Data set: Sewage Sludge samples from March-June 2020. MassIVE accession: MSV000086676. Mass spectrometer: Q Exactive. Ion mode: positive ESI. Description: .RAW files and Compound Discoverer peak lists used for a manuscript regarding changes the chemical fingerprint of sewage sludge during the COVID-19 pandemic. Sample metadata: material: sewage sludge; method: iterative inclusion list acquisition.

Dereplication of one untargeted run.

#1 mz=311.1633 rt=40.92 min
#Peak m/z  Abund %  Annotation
92.0133  8
131.0005  7
135.0439  59  C8H7O2+ methylenedioxybenzyl or methoxybenzoyl
143.0005  7
161.0958  100  C11H13O+ (piece *C(=O)c1ccc(C(C)(C)C)cc1)
174.9895  11
177.0542  11  C10H9O3+ (piece *C(=O)CC(=O)c1ccc(OC)cc1)
189.0055  24
203.0207  18
311.1632  87  C20H23O3+ (precursor)
Call: C20H22O3, seen as [M+H]+; assigned to Avobenzone, COc1ccc(C(=O)CC(=O)c2ccc(C(C)(C)C)cc2)cc1.
Ranked candidates for C20H22O3 [M+H]+: 96% Avobenzone, COc1ccc(C(=O)CC(=O)c2ccc(C(C)(C)C)cc2)cc1 | 4% other

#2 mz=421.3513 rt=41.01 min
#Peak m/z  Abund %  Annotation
57.0708  37  C4H9+
71.0863  33  C5H11+
85.1018  17  C6H13+
89.0602  100
107.0704  5  C4H11O3+
133.0858  37
177.1119  6
239.1484  20
421.3515  33  C23H49O6+ (precursor)
Call: Ion C23H49O6+, likely [M+H]+ of C23H48O6; structure open.
Ranked candidates for C23H48O6 [M+H]+: 48% 2-[2-[2-[2-(2-tridecoxyethoxy)ethoxy]ethoxy]ethoxy]ethanol, CCCCCCCCCCCCCOCCOCCOCCOCCOCCO | 52% other

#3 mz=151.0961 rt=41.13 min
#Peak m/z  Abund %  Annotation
81.0704  7
89.0602  100  C4H9O2+
107.0704  9  C4H11O3+
119.9079  6
Call: The ion is C6H15O4+. May be an in-source fragment.
